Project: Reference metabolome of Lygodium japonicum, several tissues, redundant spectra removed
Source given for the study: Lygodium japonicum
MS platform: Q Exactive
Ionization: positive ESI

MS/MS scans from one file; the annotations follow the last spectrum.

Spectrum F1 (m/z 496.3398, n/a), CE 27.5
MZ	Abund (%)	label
60.0816	6	C3H10N+
86.0971	30	C5H12N+
98.9846	3
104.1075	3
125.0001	20	C2H6O4P+
184.0734	100	C5H15NO4P+
236.1492	3
Spectrum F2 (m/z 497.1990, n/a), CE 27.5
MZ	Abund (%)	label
69.0341	3	C4H5O+
105.0703	2	C8H9+
107.0860	3	C8H11+
119.0859	1
121.1016	1
131.0858	1
173.1331	1
185.0417	1
231.1363	1
245.0629	7	C8H14NaO7+
289.0529	22	C9H14NaO9+
353.1557	2
393.1902	2	C19H30NaO7+ (C3H4O4 lost)
395.1687	3	C18H28NaO8+ (C4H6O3 lost)
411.1989	3	C19H32NaO8+ (C3H2O3 lost)
435.1958	5
453.2099	13	C21H34NaO9+ (CO2 lost)
461.1795	4
479.1890	42	C22H32NaO10+ (H2O lost)
480.1935	3
497.1993	100	precursor
Spectrum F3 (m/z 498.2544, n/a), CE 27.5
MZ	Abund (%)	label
53.0393	13	C4H5+
57.0706	13	C4H9+
59.0501	41	C3H7O+
69.0343	60	C4H5O+
69.0706	38	C5H9+
79.0548	16	C6H7+
81.0342	41	C5H5O+
85.0291	100	C4H5O2+
87.0083	44	C3H3O3+
97.0291	60	C5H5O2+
97.0652	29	C6H9O+
99.0445	19	C5H7O2+
105.0187	69	C3H5O4+
105.0552	15	C4H9O3+
109.0288	38	C6H5O2+
111.1173	46	C8H15+
127.0392	88	C6H7O3+
129.1276	99	C8H17O+
145.0496	44	C6H9O4+
159.0287	16	C6H7O5+
231.0498	25	C9H11O7+
337.1435	14
Spectrum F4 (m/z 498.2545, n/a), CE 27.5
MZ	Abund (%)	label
55.0551	17	C4H7+
57.0707	14	C4H9+
59.0500	49	C3H7O+
67.0549	14	C5H7+
69.0343	41	C4H5O+
69.0707	55	C5H9+
81.0341	24	C5H5O+
85.0291	76	C4H5O2+
87.0083	38	C3H3O3+
87.0445	13	C4H7O2+
97.0288	45	C5H5O2+
97.0653	19	C6H9O+
99.0446	13	C5H7O2+
105.0186	45	C3H5O4+
105.0550	21	C4H9O3+
109.0288	22	C6H5O2+
111.1172	55	C8H15+
127.0392	49	C6H7O3+
129.1275	100	C8H17O+
145.0497	25	C6H9O4+
231.0497	16	C9H11O7+
337.1434	27
Spectrum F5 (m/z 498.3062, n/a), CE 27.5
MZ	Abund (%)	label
55.0552	28	C4H7+
57.0344	23	C3H5O+
67.0551	53	C5H7+
69.0707	14	C5H9+
79.0549	53	C6H7+
81.0342	13	C5H5O+
81.0705	36	C6H9+
83.0497	19	C5H7O+
83.0863	14	C6H11+
91.0548	22	C7H7+
93.0705	64	C7H9+
95.0862	15	C7H11+
97.0653	16	C6H9O+
107.0860	41	C8H11+
121.1015	14	C9H13+
135.1169	58	C10H15+
145.1013	24	C11H13+
163.1119	30	C11H15O+
181.1222	18	C11H17O2+
255.1591	100	C14H23O4+
283.1538	62	C15H23O5+
463.2692	71	C26H39O7+ (H2O + NH3 lost)
Spectrum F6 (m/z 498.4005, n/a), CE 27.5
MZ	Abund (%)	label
55.0551	3
57.0708	35	C4H9+
58.0660	9
71.0863	26	C5H11+
73.0656	9	C4H9O+
85.1018	21	C6H13+
87.0447	5	C4H7O2+
89.0603	100	C4H9O2+
99.1173	4	C7H15+
117.0913	5	C6H13O2+
133.0860	48	C6H13O3+
155.1793	4	C11H23+
177.1122	16	C8H17O4+
199.2054	5	C13H27O+
236.1493	24	C10H22NO5+
243.2321	6	C15H31O2+
287.2582	4
327.2020	8	C14H31O8+ (C11H25N lost)
480.3686	4
481.3739	9	C25H53O8+ (NH3 lost)
Spectrum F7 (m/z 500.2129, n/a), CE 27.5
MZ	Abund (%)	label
122.0364	4
137.0598	100	C8H9O2+
149.0601	5	C9H9O2+
153.0701	3
181.0646	7	C13H9O+
213.0911	5	C14H13O2+
241.0859	5	C15H13O3+
273.1121	32	C16H17O4+
Spectrum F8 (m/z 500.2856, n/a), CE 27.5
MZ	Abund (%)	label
55.0551	18	C4H7+
57.0344	24	C3H5O+
67.0551	33	C5H7+
79.0549	61	C6H7+
81.0342	68	C5H5O+
81.0705	30	C6H9+
83.0499	22	C5H7O+
83.0862	17	C6H11+
85.0290	18	C4H5O2+
91.0548	100	C7H7+
93.0704	39	C7H9+
95.0498	24	C6H7O+
105.0703	26	C8H9+
107.0860	37	C8H11+
117.0702	54	C9H9+
119.0858	28	C9H11+
135.0805	60	C9H11O+
193.1222	45	C12H17O2+
211.1330	70	C12H19O3+
255.1227	90	C13H19O5+
285.1694	39	C15H25O5+
465.2480	62	C25H37O8+ (H2O + NH3 lost)
Spectrum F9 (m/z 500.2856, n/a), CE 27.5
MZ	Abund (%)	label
55.0551	17	C4H7+
57.0344	20	C3H5O+
67.0551	40	C5H7+
79.0550	34	C6H7+
81.0342	62	C5H5O+
81.0707	21	C6H9+
83.0496	17	C5H7O+
85.0290	16	C4H5O2+
91.0548	100	C7H7+
93.0705	48	C7H9+
95.0861	30	C7H11+
105.0703	16	C8H9+
109.1016	21	C8H13+
119.0858	95	C9H11+
137.0961	47	C9H13O+
163.1119	22	C11H15O+
165.0913	43	C10H13O2+
183.1014	21	C10H15O3+
239.1268	20
257.1385	60	C13H21O5+
283.1540	93	C15H23O5+
465.2483	49	C25H37O8+ (H2O + NH3 lost)
Spectrum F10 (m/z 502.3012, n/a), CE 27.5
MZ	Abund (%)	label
57.0344	22	C3H5O+
67.0551	44	C5H7+
79.0550	32	C6H7+
81.0342	89	C5H5O+
81.0706	30	C6H9+
85.0289	26	C4H5O2+
91.0548	100	C7H7+
93.0705	39	C7H9+
95.0497	25	C6H7O+
95.0860	30	C7H11+
105.0703	29	C8H9+
119.0858	97	C9H11+
137.0962	42	C9H13O+
165.0910	39	C10H13O2+
183.1020	20	C10H15O3+
193.1226	42	C12H17O2+
211.1331	58	C12H19O3+
239.1279	21	C13H19O4+
257.1383	56	C13H21O5+
267.1592	19	C15H23O4+
285.1696	42	C15H25O5+
467.2653	25	C25H39O8+ (H2O + NH3 lost)
Spectrum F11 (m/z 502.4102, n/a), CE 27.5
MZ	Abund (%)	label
55.0550	9	C4H7+
57.0343	17	C3H5O+
57.0708	35	C4H9+
59.0499	5	C3H7O+
67.0550	89	C5H7+
69.0706	9	C5H9+
71.0863	23	C5H11+
81.0706	20	C6H9+
83.0862	14	C6H11+
85.1018	15	C6H13+
91.0546	7	C7H7+
95.0861	23	C7H11+
109.1015	74	C8H13+
119.0859	5	C9H11+
137.0961	5	C9H13O+
155.1065	6	C9H15O2+
173.1171	23	C9H17O3+
229.1434	100	C12H21O4+
313.2733	95
314.2772	8
467.3733	52	C28H51O5+ (H2O + NH3 lost)
468.3783	5
Spectrum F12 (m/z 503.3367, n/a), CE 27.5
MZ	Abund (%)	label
91.0548	10	C7H7+
119.0494	21	C8H7O+
147.0441	100	C9H7O2+
Spectrum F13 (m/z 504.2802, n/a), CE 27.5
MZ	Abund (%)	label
67.0549	14	C5H7+
69.0343	18	C4H5O+
81.0341	14	C5H5O+
81.0705	31	C6H9+
83.0497	19	C5H7O+
85.0289	27	C4H5O2+
95.0861	45	C7H11+
97.0290	18	C5H5O2+
97.0651	22	C6H9O+
105.0189	16	C3H5O4+
105.0701	18	C8H9+
107.0859	22	C8H11+
109.1016	44	C8H13+
119.0858	34	C9H11+
121.1016	20	C9H13+
127.0391	20	C6H7O3+
133.1010	22	C10H13+
135.1170	20	C10H15+
137.1323	41	C10H17+
147.1171	28	C11H15+
161.1327	16	C12H17+
203.1794	100	C15H23+
Spectrum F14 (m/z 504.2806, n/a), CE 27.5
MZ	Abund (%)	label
67.0551	20	C5H7+
69.0344	22	C4H5O+
81.0706	36	C6H9+
83.0499	25	C5H7O+
85.0292	25	C4H5O2+
93.0706	18	C7H9+
95.0861	44	C7H11+
97.0288	19	C5H5O2+
97.0653	33	C6H9O+
105.0188	18	C3H5O4+
105.0703	25	C8H9+
107.0862	26	C8H11+
109.0288	18	C6H5O2+
109.1016	38	C8H13+
119.0860	37	C9H11+
127.0394	20	C6H7O3+
133.1014	32	C10H13+
135.1170	19	C10H15+
137.1328	44	C10H17+
147.1170	33	C11H15+
203.1795	100	C15H23+
221.1900	16	C15H25O+
Spectrum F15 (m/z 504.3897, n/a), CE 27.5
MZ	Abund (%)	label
55.0551	20	C4H7+
57.0708	30	C4H9+
67.0551	17	C5H7+
69.0706	28	C5H9+
69.0778	24
71.0863	26	C5H11+
79.0549	59	C6H7+
81.0342	41	C5H5O+
81.0705	26	C6H9+
83.0864	20	C6H11+
85.1018	14	C6H13+
95.0497	32	C6H7O+
95.0860	21	C7H11+
97.0653	29	C6H9O+
107.0496	28	C7H7O+
125.0600	36	C7H9O2+
143.0706	20	C7H11O3+
193.1225	14	C12H17O2+
199.0961	20	C10H15O4+
313.2735	100	C19H37O3+ (C8H17NO4 lost)
411.3104	25	C24H43O5+ (C3H11NO2 lost)
469.3498	14
Spectrum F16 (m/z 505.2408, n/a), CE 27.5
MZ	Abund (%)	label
55.0551	4	C4H7+
67.0551	5	C5H7+
69.0706	2	C5H9+
79.0548	7	C6H7+
81.0341	2	C5H5O+
81.0706	7	C6H9+
85.0290	2	C4H5O2+
91.0547	9	C7H7+
93.0703	6	C7H9+
95.0496	3	C6H7O+
95.0859	3	C7H11+
97.0652	3	C6H9O+
105.0339	3	C7H5O+
105.0702	5	C8H9+
107.0494	3	C7H7O+
107.0859	4	C8H11+
117.0702	2	C9H9+
119.0859	3	C9H11+
135.0806	3	C9H11O+
251.1254	7	C12H20NaO4+
307.1523	5	C15H24NaO5+ (C10H14O4 lost)
505.2397	100	precursor
Spectrum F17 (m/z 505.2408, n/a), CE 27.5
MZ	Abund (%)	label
55.0551	4	C4H7+
67.0551	5	C5H7+
69.0706	2	C5H9+
79.0548	7	C6H7+
81.0341	2	C5H5O+
81.0706	7	C6H9+
85.0290	2	C4H5O2+
91.0547	9	C7H7+
93.0703	6	C7H9+
95.0496	3	C6H7O+
95.0859	3	C7H11+
97.0652	3	C6H9O+
105.0339	3	C7H5O+
105.0702	5	C8H9+
107.0494	3	C7H7O+
107.0859	4	C8H11+
117.0702	2	C9H9+
119.0859	3	C9H11+
135.0806	3	C9H11O+
251.1254	7	C12H20NaO4+
307.1523	5	C15H24NaO5+ (C10H14O4 lost)
505.2397	100	precursor
Spectrum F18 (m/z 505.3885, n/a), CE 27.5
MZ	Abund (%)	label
55.0551	21	C4H7+
57.0708	57	C4H9+
67.0551	43	C5H7+
69.0707	21	C5H9+
71.0863	45	C5H11+
79.0549	26	C6H7+
81.0342	100	C5H5O+
81.0706	45	C6H9+
83.0862	35	C6H11+
85.1018	21	C6H13+
91.0548	54	C7H7+
95.0497	26	C6H7O+
95.0861	39	C7H11+
105.0703	43	C8H9+
119.0858	26	C9H11+
131.0857	21	C10H11+
133.1013	34	C10H13+
147.1168	21	C11H15+
175.1119	62	C12H15O+
193.1225	62	C12H17O2+
313.2736	36	C19H37O3+ (C12H16O2 lost)
505.3885	92	precursor
Spectrum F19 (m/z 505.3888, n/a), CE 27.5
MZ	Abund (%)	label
55.0551	23	C4H7+
57.0708	32	C4H9+
67.0551	32	C5H7+
69.0707	29	C5H9+
71.0864	22	C5H11+
79.0549	28	C6H7+
81.0706	43	C6H9+
83.0862	25	C6H11+
91.0548	67	C7H7+
93.0704	22	C7H9+
95.0861	21	C7H11+
97.1016	13	C7H13+
105.0703	77	C8H9+
119.0858	31	C9H11+
129.0699	18	C10H9+
131.0858	25	C10H11+
133.1013	62	C10H13+
147.1169	37	C11H15+
157.1012	22	C12H13+
175.1118	100	C12H15O+
313.2736	78	C19H37O3+ (C12H16O2 lost)
505.3891	33	precursor
Spectrum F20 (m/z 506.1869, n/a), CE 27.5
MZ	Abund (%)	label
69.0343	8	C4H5O+
81.0342	4
85.0290	17	C4H5O2+
91.0547	5	C7H7+
97.0288	10	C5H5O2+
115.0392	4
119.0494	17	C8H7O+
127.0391	4	C6H7O3+
145.0287	3
145.0499	6	C6H9O4+
147.0441	100	C9H7O2+
165.0548	28	C9H9O3+
177.0547	9	C10H9O3+
195.0656	3
Spectrum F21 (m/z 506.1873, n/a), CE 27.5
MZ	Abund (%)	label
57.0344	11	C3H5O+
59.0500	4	C3H7O+
69.0343	42	C4H5O+
70.0663	7
85.0291	31	C4H5O2+
87.0447	30	C4H7O2+
89.0390	4
97.0290	36	C5H5O2+
115.0394	45	C5H7O3+
117.0338	15	C8H5O+
133.0497	41	C5H9O4+
145.0285	40	C9H5O2+
145.0496	5	C6H9O4+
149.0600	5	C9H9O2+
150.0760	10	C5H12NO4+
175.0757	5	C11H11O2+
177.0548	100	C10H9O3+
178.0580	4
195.0654	63	C10H11O4+
219.0649	5	C12H11O4+
334.0826	5
Spectrum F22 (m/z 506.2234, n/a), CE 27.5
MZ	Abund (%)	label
69.0343	15	C4H5O+
81.0341	6	C5H5O+
85.0291	28	C4H5O2+
91.0548	10	C7H7+
97.0290	10	C5H5O2+
107.0859	9	C8H11+
119.0495	18	C8H7O+
119.0860	9	C9H11+
121.0649	8	C8H9O+
127.0392	9	C6H7O3+
135.0807	9	C9H11O+
145.0282	6	C9H5O2+
145.0495	7	C6H9O4+
145.1014	11	C11H13+
147.0441	100	C9H7O2+
159.1167	9	C12H15+
165.0547	33	C9H9O3+
177.0544	10	C10H9O3+
195.0648	6	C10H11O4+
205.1224	34	C13H17O2+
223.1327	13	C13H19O3+
309.0966	5
Spectrum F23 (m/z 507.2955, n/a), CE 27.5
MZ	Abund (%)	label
55.0551	37	C4H7+
67.0551	69	C5H7+
79.0549	100	C6H7+
81.0342	24	C5H5O+
81.0706	65	C6H9+
83.0498	29	C5H7O+
91.0548	80	C7H7+
93.0705	94	C7H9+
95.0497	33	C6H7O+
95.0860	39	C7H11+
105.0703	56	C8H9+
107.0859	30	C8H11+
119.0859	35	C9H11+
129.0702	23	C10H9+
145.1013	27	C11H13+
147.1170	42	C11H15+
163.1119	29	C11H15O+
171.1169	32	C13H15+
207.1383	41	C13H19O2+
281.1749	57	C16H25O4+
283.1538	57	C15H23O5+
489.2846	75	C28H41O7+ (H2O lost)
Spectrum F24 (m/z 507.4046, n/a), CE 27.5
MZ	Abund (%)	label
55.0551	24	C4H7+
57.0708	61	C4H9+
67.0551	71	C5H7+
69.0707	33	C5H9+
71.0863	42	C5H11+
79.0549	36	C6H7+
81.0706	100	C6H9+
83.0862	30	C6H11+
85.1018	24	C6H13+
91.0548	22	C7H7+
93.0704	51	C7H9+
95.0861	50	C7H11+
97.0652	10	C6H9O+
97.1017	9	C7H13+
107.0860	25	C8H11+
109.1016	17	C8H13+
121.1014	13	C9H13+
123.1170	10	C9H15+
133.1012	12	C10H13+
149.1326	24	C11H17+
195.1381	11	C12H19O2+
507.4048	89	precursor
Spectrum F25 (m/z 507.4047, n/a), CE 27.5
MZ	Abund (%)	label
55.0551	24	C4H7+
57.0708	62	C4H9+
67.0551	79	C5H7+
69.0707	31	C5H9+
71.0863	44	C5H11+
79.0549	46	C6H7+
81.0706	96	C6H9+
83.0499	12	C5H7O+
83.0862	30	C6H11+
85.1019	24	C6H13+
91.0548	29	C7H7+
93.0704	54	C7H9+
95.0861	55	C7H11+
105.0704	11	C8H9+
107.0860	27	C8H11+
109.1016	20	C8H13+
117.0702	11	C9H9+
121.1015	12	C9H13+
149.1326	25	C11H17+
159.1169	12	C12H15+
195.1381	15	C12H19O2+
507.4046	100	precursor

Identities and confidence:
F1 (496.3398): Level 3: LPC 16:0 | C24H50NO7P | [M+H]+.
F2 (497.1990): Ion C22H34NaO11+, likely [M+Na]+ of C22H34O11; structure open. (p = 0.97)
F3 (498.2544): Ion C21H40NO12+, likely [M+NH4]+ of C21H36O12; structure open. (p = 0.97)
F4 (498.2545): Ion C21H40NO12+, likely [M+NH4]+ of C21H36O12; structure open. (p = 0.96)
F5 (498.3062): Ion C26H44NO8+, likely [M+NH4]+ of C26H40O8; structure open. (p = 0.99)
F6 (498.4005): Ion formula C25H56NO8+; adduct and structure open. Likely class: Organooxygen compounds. (p = 1.00)
F7 (500.2129): Ion C23H34NO11+, likely [M+NH4]+ of C23H30O11; structure open.
Structure candidates for C23H30O11 [M+NH4]+, most likely first: Hovetrichoside A, COc1cc(C(CO)C(OC2OC(CO)C(O)C(O)C2O)c2ccc(O)c(OC)c2)ccc1O: 12%; COc1cc(C(CO)C(O)c2ccc(OC3OC(CO)C(O)C(O)C3O)c(OC)c2)ccc1O: 11%; other: 77%
F8 (500.2856): Ion C25H42NO9+, likely [M+NH4]+ of C25H38O9; structure open.
F9 (500.2856): Ion C25H42NO9+, likely [M+NH4]+ of C25H38O9; structure open. (p = 0.99)
F10 (502.3012): Ion C25H44NO9+, likely [M+NH4]+ of C25H40O9; structure open.
F11 (502.4102): Tentative composition C28H56NO6+.
F12 (503.3367): Tentative composition C30H47O6+. (p = 0.87).
Structure candidates for C30H46O6 [M+H]+, most likely first: CCCCCCCCC=CCCCCCCCC(=O)OCC(O)COC(=O)C=Cc1ccc(O)cc1 (in silico): 8%; CCCCCCCCC=CCCCCCCCC(=O)OCC(CO)OC(=O)C=Cc1ccc(O)cc1 (in silico): 7%; other: 85%
F13 (504.2802): Ion C24H42NO10+, likely [M+NH4]+ of C24H38O10; structure open. Likely class: Prenol lipids. (p = 0.96)
F14 (504.2806): Ion C24H42NO10+, likely [M+NH4]+ of C24H38O10; structure open. (p = 0.96)
F15 (504.3897): Ion C27H54NO7+, likely [M+NH4]+ of C27H50O7; structure open.
F16 (505.2408): Ion C25H38NaO9+, likely [M+Na]+ of C25H38O9; structure open. (p = 0.96)
F17 (505.2408): Ion C25H38NaO9+, likely [M+Na]+ of C25H38O9; structure open. (p = 0.96)
F18 (505.3885): Ion formula C31H53O5+; adduct and structure open.
F19 (505.3888): Ion formula C31H53O5+; adduct and structure open.
F20 (506.1869): Ion C21H32NO13+, likely [M+NH4]+ of C21H28O13; structure open. Likely class: Cinnamic acids and derivatives. (p = 0.98).
Structure candidates for C21H28O13 [M+NH4]+, most likely first: O=C(C=Cc1ccc(OC2OC(CO)C(O)C(O)C2O)cc1)OC1OC(CO)C(O)C(O)C1O (in silico): 20%; other: 80%
F21 (506.1873): Ion C21H32NO13+, likely [M+NH4]+ of C21H28O13; structure open. (p = 1.00).
Structure candidates for C21H28O13 [M+NH4]+, most likely first: COc1cc(C=CC(=O)O)ccc1OC1OC(CO)C(O)C(O)C1OC1OCC(O)(CO)C1O: 9%; COc1cc(C=CC(=O)O)ccc1OC1OC(COC2OCC(O)(CO)C2O)C(O)C(O)C1O (in silico): 3%; other: 88%
F22 (506.2234): Ion C22H36NO12+, likely [M+NH4]+ of C22H32O12; structure open.
F23 (507.2955): Tentative composition C28H43O8+. (p = 0.81)
F24 (507.4046): Tentative composition C31H55O5+.
F25 (507.4047): Tentative composition C31H55O5+.
